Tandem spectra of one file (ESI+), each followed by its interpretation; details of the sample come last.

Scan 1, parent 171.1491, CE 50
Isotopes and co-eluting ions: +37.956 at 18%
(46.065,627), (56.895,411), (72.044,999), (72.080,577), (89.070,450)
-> Likely formula C9H18N2O ([M+H]+, ion C9H19N2O+). Likely class: Organic carbonic acids and derivatives. RT 1130 s.
Peaks: 46.065 C2H8N+ (C7H11NO lost); 72.044 C3H6NO+ (C6H13N lost); 72.080 C4H10N+ (C5H9NO lost); 89.070 C3H9N2O+ (C6H10 lost)

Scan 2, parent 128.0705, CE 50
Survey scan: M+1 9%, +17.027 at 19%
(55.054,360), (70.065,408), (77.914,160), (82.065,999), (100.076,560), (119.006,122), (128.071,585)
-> The ion is C6H10NO2+. RT 1129 s.
Peaks: 55.054 C4H7+ (C2H3NO2 lost); 70.065 C4H8N+ (C2H2O2 lost); 82.065 C5H8N+ (CH2O2 lost); 100.076 C5H10NO+ (CO lost); 128.071 C6H10NO2+ precursor
Ranked candidates for C6H9NO2 [M+H]+: 0.21 5,6,7,7a-tetrahydro-3H-pyrrolo[1,2-c][1,3]oxazol-1-one, O=C1OCN2CCCC12; 0.79 something else

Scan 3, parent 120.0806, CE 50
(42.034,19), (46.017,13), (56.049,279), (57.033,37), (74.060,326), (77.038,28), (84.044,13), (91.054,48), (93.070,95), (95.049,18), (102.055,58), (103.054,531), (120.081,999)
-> The ion is C8H10N+. Possibly formed in the source. RT 1129 s.
Peaks: 56.049 C3H6N+ (C5H4 lost); 77.038 C6H5+ (C2H5N lost); 91.054 C7H7+ (CH3N lost); 93.070 C7H9+ (HCN lost); 103.054 C8H7+ (NH3 lost); 120.081 C8H10N+ precursor

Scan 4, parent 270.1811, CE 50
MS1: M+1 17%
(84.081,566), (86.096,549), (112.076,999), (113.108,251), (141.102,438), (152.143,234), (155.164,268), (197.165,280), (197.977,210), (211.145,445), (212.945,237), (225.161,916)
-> The ion is C13H24N3O3+. Likely class: Carboxylic acids and derivatives. RT 1130 s.
Peaks: 84.081 C5H10N+ (C8H14N2O3 lost); 86.096 C5H12N+ (C8H12N2O3 lost); 112.076 C6H10NO+ (C7H14N2O2 lost); 113.108 C6H13N2+ (C7H11NO3 lost); 141.102 C7H13N2O+ (C6H11NO2 lost); 152.143 C10H18N+ (C3H6N2O3 lost); 197.165 C11H21N2O+ (C2H3NO2 lost); 211.145 C11H19N2O2+ (C2H5NO lost)

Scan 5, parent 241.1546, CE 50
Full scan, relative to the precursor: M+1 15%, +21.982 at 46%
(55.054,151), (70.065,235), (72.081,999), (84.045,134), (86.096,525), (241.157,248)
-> The ion is C12H21N2O3+. Likely class: Carboxylic acids and derivatives. RT 1130 s.
Peaks: 55.054 C4H7+ (C8H14N2O3 lost); 70.065 C4H8N+ (C8H13NO3 lost); 72.081 C4H10N+ (C8H11NO3 lost); 84.045 C4H6NO+ (C8H15NO2 lost); 86.096 C5H12N+ (C7H9NO3 lost); 241.157 C12H21N2O3+ precursor

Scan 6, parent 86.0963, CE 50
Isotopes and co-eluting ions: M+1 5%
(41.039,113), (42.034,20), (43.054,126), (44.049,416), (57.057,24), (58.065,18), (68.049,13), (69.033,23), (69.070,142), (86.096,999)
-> The ion is C5H12N+. Possibly formed in the source. RT 1130 s.
Peaks: 41.039 C3H5+ (C2H7N lost); 42.034 C2H4N+ (C3H8 lost); 43.054 C3H7+ (C2H5N lost); 44.049 C2H6N+ (C3H6 lost); 58.065 C3H8N+ (C2H4 lost); 69.070 C5H9+ (NH3 lost); 86.096 C5H12N+ precursor

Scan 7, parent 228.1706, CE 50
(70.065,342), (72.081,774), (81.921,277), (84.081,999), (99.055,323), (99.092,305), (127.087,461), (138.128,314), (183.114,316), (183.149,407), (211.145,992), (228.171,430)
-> The ion is C11H22N3O2+. RT 1129 s.
Peaks: 70.065 C4H8N+ (C7H14N2O2 lost); 72.081 C4H10N+ (C7H12N2O2 lost); 84.081 C5H10N+ (C6H12N2O2 lost); 99.055 C4H7N2O+ (C7H15NO lost); 99.092 C5H11N2+ (C6H11NO2 lost); 127.087 C6H11N2O+ (C5H11NO lost); 138.128 C9H16N+ (C2H6N2O2 lost); 183.149 C10H19N2O+ (CH3NO lost); 211.145 C11H19N2O2+ (NH3 lost); 228.171 C11H22N3O2+ precursor

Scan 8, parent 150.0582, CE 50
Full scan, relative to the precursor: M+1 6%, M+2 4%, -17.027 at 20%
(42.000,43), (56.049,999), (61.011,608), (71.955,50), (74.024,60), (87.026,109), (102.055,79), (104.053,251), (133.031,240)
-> Level 2: Methionine | C5H11NO2S | [M+H]+ | CSCCC(N)C(=O)O Isomers are not excluded. Belongs to Organic acids and derivatives / Carboxylic acids and derivatives. RT 1130 s.
Peaks: 56.049 C3H6N+ (C2H6O2S lost); 61.011 C2H5S+ (C3H7NO2 lost); 74.024 C2H4NO2+ (C3H8S lost); 87.026 C4H7S+ (CH5NO2 lost); 102.055 C4H8NO2+ (CH4S lost); 104.053 C4H10NS+ (CH2O2 lost); 133.031 C5H9O2S+ (NH3 lost)

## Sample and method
Instrument: Thermo Orbitrap Exploris 240
Run type: blank
Sample: material: Bacterial cells
Project: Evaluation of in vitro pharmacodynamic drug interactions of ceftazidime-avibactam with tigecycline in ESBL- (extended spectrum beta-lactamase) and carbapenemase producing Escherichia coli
